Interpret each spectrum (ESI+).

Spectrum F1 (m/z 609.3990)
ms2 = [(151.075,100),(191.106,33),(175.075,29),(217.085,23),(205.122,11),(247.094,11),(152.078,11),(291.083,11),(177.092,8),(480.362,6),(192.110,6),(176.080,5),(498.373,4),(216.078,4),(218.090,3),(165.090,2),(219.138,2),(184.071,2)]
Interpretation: Ion C34H57O9+, likely [M+H]+ of C34H56O9; structure open. Class: Prenol lipids. (p = 0.90). Observed at 6.7 min.
Annotated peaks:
  151.075 C9H11O2+
  175.075 C11H11O2+
  177.092 C11H13O2+
  191.106 C12H15O2+
  205.122 C13H17O2+
  217.085 C13H13O3+
  247.094 C14H15O4+

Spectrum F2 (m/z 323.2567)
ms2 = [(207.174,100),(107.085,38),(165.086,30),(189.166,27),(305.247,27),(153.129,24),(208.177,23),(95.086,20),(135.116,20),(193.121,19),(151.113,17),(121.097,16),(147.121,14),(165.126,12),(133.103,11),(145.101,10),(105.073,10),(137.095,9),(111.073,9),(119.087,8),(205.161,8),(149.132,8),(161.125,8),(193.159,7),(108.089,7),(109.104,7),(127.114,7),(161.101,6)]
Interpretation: The ion is C20H35O3+. (p = 0.99). Observed at 6.8 min.
Annotated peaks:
  95.086 C7H11+
  107.085 C8H11+
  119.087 C9H11+
  135.116 C10H15+
  137.095 C9H13O+
  145.101 C11H13+
  149.132 C11H17+
  165.126 C11H17O+
  193.121 C12H17O2+
  193.159 C13H21O+
  207.174 C14H23O+
  305.247 C20H33O2+

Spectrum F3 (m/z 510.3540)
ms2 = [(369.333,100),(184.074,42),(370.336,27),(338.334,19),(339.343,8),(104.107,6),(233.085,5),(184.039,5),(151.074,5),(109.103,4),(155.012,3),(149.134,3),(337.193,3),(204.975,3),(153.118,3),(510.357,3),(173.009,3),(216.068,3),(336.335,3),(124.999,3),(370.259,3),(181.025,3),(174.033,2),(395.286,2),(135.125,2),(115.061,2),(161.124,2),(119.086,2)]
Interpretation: The ion is C25H53NO7P+. (p = 0.99). Observed at 6.9 min.
Annotated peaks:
  104.107 C5H14NO+
  151.074 C9H11O2+
  369.333 C23H45O3+
  510.357 precursor

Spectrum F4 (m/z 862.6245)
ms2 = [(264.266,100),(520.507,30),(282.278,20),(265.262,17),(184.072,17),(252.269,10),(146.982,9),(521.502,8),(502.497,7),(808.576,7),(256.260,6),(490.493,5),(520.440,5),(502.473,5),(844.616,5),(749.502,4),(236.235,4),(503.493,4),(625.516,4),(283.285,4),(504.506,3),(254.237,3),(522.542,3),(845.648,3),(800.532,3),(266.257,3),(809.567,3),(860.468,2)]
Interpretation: Ion C46H88NO13+, likely [M+H]+ of C46H87NO13; structure open. (p = 0.94). Observed at 8.4 min.
Annotated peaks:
  252.269 C17H34N+
  264.266 C18H34N+
  282.278 C18H36NO+
  490.493 C33H64NO+
  502.497 C34H64NO+
  520.507 C34H66NO2+
  749.502 C39H73O13+
  808.576 C42H82NO13+
  844.616 C46H86NO12+

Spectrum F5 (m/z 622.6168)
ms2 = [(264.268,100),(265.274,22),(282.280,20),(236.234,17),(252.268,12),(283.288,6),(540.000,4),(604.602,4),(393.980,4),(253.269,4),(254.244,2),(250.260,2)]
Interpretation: Ion C40H80NO3+, likely [M+H]+ of C40H79NO3; structure open. (p = 0.97). Observed at 11.6 min.
Annotated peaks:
  236.234 C16H30N+
  252.268 C17H34N+
  264.268 C18H34N+
  282.280 C18H36NO+
  604.602 C40H78NO2+

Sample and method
Source given for the study: animalia
Mass spectrometer: maXis
Preparation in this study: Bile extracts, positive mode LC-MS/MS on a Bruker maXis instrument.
Method: positive mode LC-MS/MS, maXis
Material: bile
Data set: Bile Extracts from over 1600 animals Positive mode
Repository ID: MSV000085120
